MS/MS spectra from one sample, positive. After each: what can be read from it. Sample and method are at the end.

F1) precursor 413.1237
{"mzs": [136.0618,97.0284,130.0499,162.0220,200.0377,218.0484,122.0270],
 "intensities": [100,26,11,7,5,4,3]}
Likely formula C15H20N6O6S ([M+H]+, ion C15H21N6O6S+). Class: 5'-deoxyribonucleosides. (p = 0.99). Retention 0.5 min.
Possible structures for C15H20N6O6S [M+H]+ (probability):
- CC(=O)NC(CSCC1OC(n2cnc3c(N)ncnc32)C(O)C1O)C(=O)O (in silico): 0.22
- other: 0.78
Assigned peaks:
- 200.0377: C8H10NO3S+
- 162.0220: C5H8NO3S+
- 136.0618: C5H6N5+
- 130.0499: C5H8NO3+
- 97.0284: C5H5O2+

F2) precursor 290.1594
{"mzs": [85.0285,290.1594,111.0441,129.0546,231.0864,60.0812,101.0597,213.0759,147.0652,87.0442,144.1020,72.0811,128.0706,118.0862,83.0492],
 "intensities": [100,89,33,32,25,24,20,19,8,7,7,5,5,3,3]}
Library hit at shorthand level: CAR 6:1;O2 | C13H23NO6 | [M+H]+. The places of the oxygens and of any double bond are not determined. Class: acylcarnitine. Retention 0.5 min.
Assigned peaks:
- 290.1594: C13H24NO6+ (precursor)
- 231.0864: C10H15O6+ loss of C3H9N
- 213.0759: C10H13O5+ loss of C3H11NO
- 144.1020: C7H14NO2+ loss of C6H10O4
- 129.0546: C6H9O3+ loss of C7H15NO3
- 111.0441: C6H7O2+ loss of C7H17NO4
- 101.0597: C5H9O2+ loss of C8H15NO4
- 85.0285: C4H5O2+
- 83.0492: C5H7O+
- 60.0812: C3H10N+

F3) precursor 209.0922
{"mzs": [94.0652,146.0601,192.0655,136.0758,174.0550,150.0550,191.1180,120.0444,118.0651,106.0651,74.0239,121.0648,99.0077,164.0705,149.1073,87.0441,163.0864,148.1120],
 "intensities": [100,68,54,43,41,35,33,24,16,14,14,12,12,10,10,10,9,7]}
Formula C10H12N2O3, ion [M+H]+. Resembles Kynurenine (Nc1ccccc1C(=O)CC(N)C(=O)O) but not peak for peak; possibly an isomer. (Organic oxygen compounds / Organooxygen compounds). Retention 0.5 min.
Assigned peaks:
- 192.0655: C10H10NO3+ loss of NH3
- 174.0550: C10H8NO2+ loss of H2O + NH3
- 164.0705: C9H10NO2+ loss of CH3NO
- 163.0864: C9H11N2O+ loss of CH2O2
- 150.0550: C8H8NO2+ loss of C2H5NO
- 146.0601: C9H8NO+ loss of CH5NO2
- 136.0758: C8H10NO+ loss of C2H3NO2
- 120.0444: C7H6NO+ loss of C3H7NO2
- 118.0651: C8H8N+ loss of C2H5NO3
- 99.0077: C4H3O3+ loss of C6H10N2
- 94.0652: C6H8N+ loss of C4H5NO3
- 74.0239: C2H4NO2+ loss of C8H9NO

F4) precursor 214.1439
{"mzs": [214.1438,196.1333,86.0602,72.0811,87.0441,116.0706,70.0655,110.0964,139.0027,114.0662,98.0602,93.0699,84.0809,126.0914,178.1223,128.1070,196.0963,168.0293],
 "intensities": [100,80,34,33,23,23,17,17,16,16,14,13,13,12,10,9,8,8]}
Composition C11H20NO3+; not identified further. (p = 0.97). Retention 0.5 min.
Assigned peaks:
- 214.1438: C11H20NO3+ (precursor)
- 196.1333: C11H18NO2+ loss of H2O
- 178.1223: C11H16NO+ loss of 2 H2O
- 128.1070: C7H14NO+ loss of C4H6O2
- 126.0914: C7H12NO+ loss of C4H8O2
- 116.0706: C5H10NO2+ loss of C6H10O
- 110.0964: C7H12N+ loss of C4H8O3
- 98.0602: C5H8NO+ loss of C6H12O2
- 93.0699: C7H9+ loss of C4H11NO3
- 87.0441: C4H7O2+ loss of C7H13NO
- 86.0602: C4H8NO+ loss of C7H12O2
- 84.0809: C5H10N+ loss of C6H10O3
- 72.0811: C4H10N+ loss of C7H10O3
- 70.0655: C4H8N+ loss of C7H12O3

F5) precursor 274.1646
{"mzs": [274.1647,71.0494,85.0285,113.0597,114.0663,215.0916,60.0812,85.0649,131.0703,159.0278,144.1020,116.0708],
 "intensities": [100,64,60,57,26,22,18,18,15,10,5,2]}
Level 3: CAR 6:1;O | C13H23NO5 | [M+H]+. Retention 0.5 min.
Assigned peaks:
- 274.1647: C13H24NO5+ (precursor)
- 215.0916: C10H15O5+ loss of C3H9N
- 159.0278: C6H7O5+ loss of C7H17N
- 144.1020: C7H14NO2+ loss of C6H10O3
- 131.0703: C6H11O3+ loss of C7H13NO2
- 113.0597: C6H9O2+ loss of C7H15NO3
- 85.0649: C5H9O+ loss of C8H15NO4
- 85.0285: C4H5O2+ loss of C9H19NO3
- 71.0494: C4H7O+
- 60.0812: C3H10N+

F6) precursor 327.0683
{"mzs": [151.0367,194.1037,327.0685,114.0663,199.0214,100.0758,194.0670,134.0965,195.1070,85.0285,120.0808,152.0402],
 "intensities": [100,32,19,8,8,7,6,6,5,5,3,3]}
Likely formula C12H16O9 ([M+Na]+, ion C12H16NaO9+). Class: Organooxygen compounds. (p = 0.96). Retention 0.5 min.
Possible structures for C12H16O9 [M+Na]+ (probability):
- CC1=C(OC2OC(C(=O)O)C(O)C(O)C2O)C(=O)C(C)O1 (in silico): 0.11
- other: 0.89
Assigned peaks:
- 327.0685: C12H16NaO9+ (precursor)
- 199.0214: C6H8NaO6+ loss of C6H8O3
- 151.0367: C6H8NaO3+ loss of C6H8O6
- 85.0285: C4H5O2+

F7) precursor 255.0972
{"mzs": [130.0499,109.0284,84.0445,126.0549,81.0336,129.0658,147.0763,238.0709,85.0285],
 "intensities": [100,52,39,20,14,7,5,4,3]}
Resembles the [M+H]+ spectrum of a known compound (CC=CC=CC(=O)NC(CCC(N)=O)C(=O)O, m/z 241.1183); the precursor differs by +O -H2. 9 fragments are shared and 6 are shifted. Likely C11H14N2O5, observed as [M+H]+. Reads as CH2 oxidized to a carbonyl. The formula is firmer than the structure. Retention 0.5 min.
Assigned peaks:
- 238.0709: C11H12NO5+ loss of NH3
- 147.0763: C5H11N2O3+ loss of C6H4O2
- 130.0499: C5H8NO3+ loss of C6H7NO2
- 129.0658: C5H9N2O2+ loss of C6H6O3
- 126.0549: C6H8NO2+ loss of C5H7NO3
- 109.0284: C6H5O2+ loss of C5H10N2O3
- 85.0285: C4H5O2+ loss of C7H10N2O3
- 84.0445: C4H6NO+ loss of C7H9NO4
- 81.0336: C5H5O+ loss of C6H10N2O4

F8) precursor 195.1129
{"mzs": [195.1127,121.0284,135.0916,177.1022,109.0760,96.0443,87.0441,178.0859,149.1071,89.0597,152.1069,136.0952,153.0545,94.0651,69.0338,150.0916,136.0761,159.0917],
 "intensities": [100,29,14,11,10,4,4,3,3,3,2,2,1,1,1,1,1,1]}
Likely formula C10H14N2O2 ([M+H]+, ion C10H15N2O2+). (p = 0.82). Retention 0.5 min.
Assigned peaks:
- 195.1127: C10H15N2O2+ (precursor)
- 178.0859: C10H12NO2+ loss of NH3
- 177.1022: C10H13N2O+ loss of H2O
- 152.1069: C9H14NO+ loss of HNCO
- 150.0916: C9H12NO+ loss of CH3NO
- 149.1071: C9H13N2+ loss of CH2O2
- 136.0761: C8H10NO+ loss of C2H5NO
- 135.0916: C8H11N2+ loss of C2H4O2
- 121.0284: C7H5O2+ loss of C3H10N2
- 109.0760: C6H9N2+ loss of C4H6O2
- 96.0443: C5H6NO+ loss of C5H9NO
- 94.0651: C6H8N+ loss of C4H7NO2
- 87.0441: C4H7O2+ loss of C6H8N2
- 69.0338: C4H5O+ loss of C6H10N2O

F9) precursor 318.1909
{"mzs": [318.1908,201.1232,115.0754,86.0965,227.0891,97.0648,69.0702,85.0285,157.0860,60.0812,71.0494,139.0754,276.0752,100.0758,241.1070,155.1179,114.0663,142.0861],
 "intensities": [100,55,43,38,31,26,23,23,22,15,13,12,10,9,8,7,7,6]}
acylcarnitine; CAR 8:1;O2; C15H27NO6; [M+H]+. Retention 0.6 min.
Assigned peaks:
- 318.1908: C15H28NO6+ (precursor)
- 241.1070: C12H17O5+ loss of C3H11NO
- 157.0860: C8H13O3+ loss of C7H15NO3
- 142.0861: C7H12NO2+ loss of C8H16O4
- 139.0754: C8H11O2+ loss of C7H17NO4
- 115.0754: C6H11O2+
- 100.0758: C5H10NO+
- 97.0648: C6H9O+
- 86.0965: C5H12N+
- 85.0285: C4H5O2+
- 71.0494: C4H7O+
- 69.0702: C5H9+
- 60.0812: C3H10N+

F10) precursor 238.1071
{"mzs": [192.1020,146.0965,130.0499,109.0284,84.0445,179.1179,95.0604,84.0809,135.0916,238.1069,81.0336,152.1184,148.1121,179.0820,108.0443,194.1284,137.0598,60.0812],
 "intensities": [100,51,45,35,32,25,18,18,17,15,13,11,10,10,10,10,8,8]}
Likely formula C12H15NO4 ([M+H]+, ion C12H16NO4+). Class: Carboxylic acids and derivatives. (p = 0.94). Retention 0.6 min.
Assigned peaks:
- 238.1069: C12H16NO4+ (precursor)
- 192.1020: C11H14NO2+ loss of CH2O2
- 148.1121: C10H14N+ loss of C2H2O4
- 146.0965: C10H12N+ loss of C2H4O4
- 137.0598: C8H9O2+ loss of C4H7NO2
- 130.0499: C5H8NO3+ loss of C7H8O
- 109.0284: C6H5O2+ loss of C6H11NO2
- 108.0443: C6H6NO+ loss of C6H10O3
- 84.0809: C5H10N+ loss of C7H6O4
- 84.0445: C4H6NO+ loss of C8H10O3
- 81.0336: C5H5O+ loss of C7H11NO3
- 60.0812: C3H10N+ loss of C9H6O4

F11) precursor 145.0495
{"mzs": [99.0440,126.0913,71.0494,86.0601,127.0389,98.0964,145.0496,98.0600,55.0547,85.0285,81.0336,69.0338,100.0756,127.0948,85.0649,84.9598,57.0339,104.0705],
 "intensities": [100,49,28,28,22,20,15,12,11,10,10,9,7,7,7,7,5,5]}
Composition C6H9O4+; not identified further. (p = 1.00). Retention 0.6 min.
Assigned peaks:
- 145.0496: C6H9O4+ (precursor)
- 127.0389: C6H7O3+ loss of H2O
- 99.0440: C5H7O2+ loss of CH2O2
- 85.0285: C4H5O2+ loss of C2H4O2
- 81.0336: C5H5O+ loss of CH2O2 + H2O
- 71.0494: C4H7O+ loss of C2H2O3
- 69.0338: C4H5O+ loss of C2H4O3
- 57.0339: C3H5O+ loss of C3H4O3
- 55.0547: C4H7+ loss of C2H2O4

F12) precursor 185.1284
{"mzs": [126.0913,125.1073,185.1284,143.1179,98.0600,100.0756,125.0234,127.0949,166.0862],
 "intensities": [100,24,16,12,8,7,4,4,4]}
Composition C9H17N2O2+; not identified further. (p = 1.00). Retention 0.6 min.
Assigned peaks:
- 185.1284: C9H17N2O2+ (precursor)
- 143.1179: C7H15N2O+ loss of C2H2O
- 126.0913: C7H12NO+ loss of C2H5NO
- 125.1073: C7H13N2+ loss of C2H4O2
- 100.0756: C5H10NO+ loss of C4H7NO
- 98.0600: C5H8NO+ loss of C4H9NO

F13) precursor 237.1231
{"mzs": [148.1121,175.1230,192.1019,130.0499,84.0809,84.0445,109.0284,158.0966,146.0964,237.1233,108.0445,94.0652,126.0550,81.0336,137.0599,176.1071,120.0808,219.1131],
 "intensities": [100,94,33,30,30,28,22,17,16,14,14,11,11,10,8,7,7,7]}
Composition C12H17N2O3+; not identified further. (p = 1.00). Retention 0.6 min.
Possible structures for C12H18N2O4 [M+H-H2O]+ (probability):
- pyrraline, NC(CCCCn1c(C=O)ccc1CO)C(=O)O: 0.25
- other: 0.75
Assigned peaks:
- 237.1233: C12H17N2O3+ (precursor)
- 219.1131: C12H15N2O2+ loss of H2O
- 192.1019: C11H14NO2+ loss of CH3NO
- 176.1071: C11H14NO+ loss of CH3NO2
- 175.1230: C11H15N2+ loss of CH2O3
- 158.0966: C11H12N+ loss of CH5NO3
- 148.1121: C10H14N+ loss of C2H3NO3
- 146.0964: C10H12N+ loss of C2H5NO3
- 137.0599: C8H9O2+ loss of C4H8N2O
- 130.0499: C5H8NO3+ loss of C7H9N
- 126.0550: C6H8NO2+ loss of C6H9NO
- 120.0808: C8H10N+ loss of C4H7NO3
- 109.0284: C6H5O2+ loss of C6H12N2O
- 108.0445: C6H6NO+ loss of C6H11NO2
- 94.0652: C6H8N+ loss of C6H9NO3
- 84.0809: C5H10N+ loss of C7H7NO3
- 84.0445: C4H6NO+ loss of C8H11NO2
- 81.0336: C5H5O+ loss of C7H12N2O2

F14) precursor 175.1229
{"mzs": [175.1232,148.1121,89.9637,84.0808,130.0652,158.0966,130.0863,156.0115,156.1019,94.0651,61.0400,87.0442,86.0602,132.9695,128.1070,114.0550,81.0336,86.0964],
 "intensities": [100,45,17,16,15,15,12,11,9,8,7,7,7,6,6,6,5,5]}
Composition C11H15N2+; not identified further. May be an in-source fragment. (p = 1.00). Retention 0.7 min.
Assigned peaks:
- 175.1232: C11H15N2+ (precursor)
- 158.0966: C11H12N+ loss of NH3
- 148.1121: C10H14N+ loss of HCN
- 130.0652: C9H8N+ loss of C2H7N
- 94.0651: C6H8N+ loss of C5H7N
- 86.0964: C5H12N+ loss of C6H3N
- 84.0808: C5H10N+ loss of C6H5N

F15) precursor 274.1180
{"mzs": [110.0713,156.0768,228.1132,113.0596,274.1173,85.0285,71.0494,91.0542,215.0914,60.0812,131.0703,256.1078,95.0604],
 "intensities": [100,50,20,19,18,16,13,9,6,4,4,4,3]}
Level 3: C14H15N3O3 | [M+H]+ | c1(CC(NC(=O)Cc2ccccc2)C(=O)O)cnc[nH]1 or isomer. Retention 0.7 min.
Assigned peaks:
- 274.1173: C14H16N3O3+ (precursor)
- 256.1078: C14H14N3O2+ loss of H2O
- 228.1132: C13H14N3O+ loss of CH2O2
- 156.0768: C6H10N3O2+ loss of C8H6O
- 110.0713: C5H8N3+ loss of C9H8O3
- 95.0604: C5H7N2+ loss of C9H9NO3
- 91.0542: C7H7+ loss of C7H9N3O3

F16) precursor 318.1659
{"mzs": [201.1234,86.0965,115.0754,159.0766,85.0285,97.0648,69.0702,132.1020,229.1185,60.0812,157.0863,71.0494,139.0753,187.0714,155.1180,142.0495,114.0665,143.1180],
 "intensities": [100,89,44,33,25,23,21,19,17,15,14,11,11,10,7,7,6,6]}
Likely formula C13H23N3O6 ([M+H]+, ion C13H24N3O6+). (p = 0.96). Retention 0.7 min.
Assigned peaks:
- 229.1185: C10H17N2O4+ loss of C3H7NO2
- 201.1234: C9H17N2O3+ loss of C4H7NO3
- 187.0714: C7H11N2O4+ loss of C6H13NO2
- 159.0766: C6H11N2O3+ loss of C7H13NO3
- 157.0863: C8H13O3+ loss of C5H11N3O3
- 155.1180: C8H15N2O+ loss of C5H9NO5
- 143.1180: C7H15N2O+ loss of C6H9NO5
- 142.0495: C6H8NO3+ loss of C7H16N2O3
- 139.0753: C8H11O2+ loss of C5H13N3O4
- 132.1020: C6H14NO2+ loss of C7H10N2O4
- 115.0754: C6H11O2+
- 114.0665: C4H8N3O+
- 97.0648: C6H9O+
- 86.0965: C5H12N+
- 85.0285: C4H5O2+
- 71.0494: C4H7O+
- 69.0702: C5H9+
- 60.0812: C3H10N+

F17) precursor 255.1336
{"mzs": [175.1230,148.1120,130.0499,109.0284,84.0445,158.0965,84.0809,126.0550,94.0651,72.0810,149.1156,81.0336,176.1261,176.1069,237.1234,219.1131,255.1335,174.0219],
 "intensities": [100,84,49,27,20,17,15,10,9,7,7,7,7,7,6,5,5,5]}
Likely formula C12H18N2O4 ([M+H]+, ion C12H19N2O4+). Class: Carboxylic acids and derivatives. (p = 0.96). Retention 0.7 min.
Possible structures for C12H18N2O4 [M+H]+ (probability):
- pyrraline, NC(CCCCn1c(C=O)ccc1CO)C(=O)O: 0.21
- CCC=CC=CC(=O)NC(CCC(N)=O)C(=O)O (in silico): 0.03
- other: 0.76
Assigned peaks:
- 255.1335: C12H19N2O4+ (precursor)
- 237.1234: C12H17N2O3+ loss of H2O
- 219.1131: C12H15N2O2+ loss of 2 H2O
- 176.1069: C11H14NO+ loss of CH5NO3
- 175.1230: C11H15N2+ loss of CH4O4
- 158.0965: C11H12N+ loss of CH7NO4
- 148.1120: C10H14N+ loss of C2H5NO4
- 130.0499: C5H8NO3+ loss of C7H11NO
- 126.0550: C6H8NO2+ loss of C6H11NO2
- 109.0284: C6H5O2+ loss of C6H14N2O2
- 94.0651: C6H8N+ loss of C6H11NO4
- 84.0809: C5H10N+ loss of C7H9NO4
- 84.0445: C4H6NO+ loss of C8H13NO3
- 81.0336: C5H5O+ loss of C7H14N2O3
- 72.0810: C4H10N+ loss of C8H9NO4

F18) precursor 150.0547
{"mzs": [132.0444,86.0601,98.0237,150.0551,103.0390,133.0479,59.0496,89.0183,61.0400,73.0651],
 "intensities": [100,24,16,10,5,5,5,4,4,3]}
Composition C8H8NO2+; not identified further. (p = 1.00). Retention 0.7 min.
Assigned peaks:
- 150.0551: C8H8NO2+ (precursor)
- 132.0444: C8H6NO+ loss of H2O
- 98.0237: C4H4NO2+ loss of C4H4

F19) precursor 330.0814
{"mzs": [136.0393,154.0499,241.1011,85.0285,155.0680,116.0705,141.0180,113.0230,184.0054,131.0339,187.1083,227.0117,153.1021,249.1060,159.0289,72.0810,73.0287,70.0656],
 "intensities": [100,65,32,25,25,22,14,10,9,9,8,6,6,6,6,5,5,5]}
Likely formula C13H15NO9 ([M+H]+, ion C13H16NO9+). Class: Organooxygen compounds. (p = 0.95). Retention 0.7 min.
Assigned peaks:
- 159.0289: C6H7O5+ loss of C7H9NO4
- 154.0499: C7H8NO3+ loss of C6H8O6
- 141.0180: C6H5O4+ loss of C7H11NO5
- 136.0393: C7H6NO2+ loss of C6H10O7
- 131.0339: C5H7O4+ loss of C8H9NO5
- 116.0705: C5H10NO2+
- 113.0230: C5H5O3+
- 85.0285: C4H5O2+
- 73.0287: C3H5O2+
- 72.0810: C4H10N+
- 70.0656: C4H8N+

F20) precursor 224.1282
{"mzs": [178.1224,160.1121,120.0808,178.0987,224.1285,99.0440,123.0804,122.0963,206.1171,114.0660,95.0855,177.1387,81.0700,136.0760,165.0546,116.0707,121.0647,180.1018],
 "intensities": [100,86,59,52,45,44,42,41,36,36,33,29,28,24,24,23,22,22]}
Composition C12H18NO3+; not identified further. (p = 0.99). Retention 0.7 min.
Assigned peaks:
- 224.1285: C12H18NO3+ (precursor)
- 206.1171: C12H16NO2+ loss of H2O
- 180.1018: C10H14NO2+ loss of C2H4O
- 178.1224: C11H16NO+ loss of CH2O2
- 178.0987: C11H14O2+•
- 165.0546: C9H9O3+ loss of C3H9N
- 160.1121: C11H14N+ loss of CH2O2 + H2O
- 136.0760: C8H10NO+ loss of C4H8O2
- 123.0804: C8H11O+ loss of C4H7NO2
- 122.0963: C8H12N+ loss of C4H6O3
- 121.0647: C8H9O+ loss of C4H9NO2
- 120.0808: C8H10N+ loss of C4H8O3
- 116.0707: C5H10NO2+ loss of C7H8O
- 99.0440: C5H7O2+ loss of C7H11NO
- 95.0855: C7H11+ loss of C5H7NO3
- 81.0700: C6H9+ loss of C6H9NO3

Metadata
Organism or sample type: Homo sapiens
Instrument: Q Exactive
Sample: method: C18 RP-UHPLC, positive mode, Q Exactive; material: urine; clinical group: no diabetes, overweight
Dataset: IIN - Seed Urine Data
Repository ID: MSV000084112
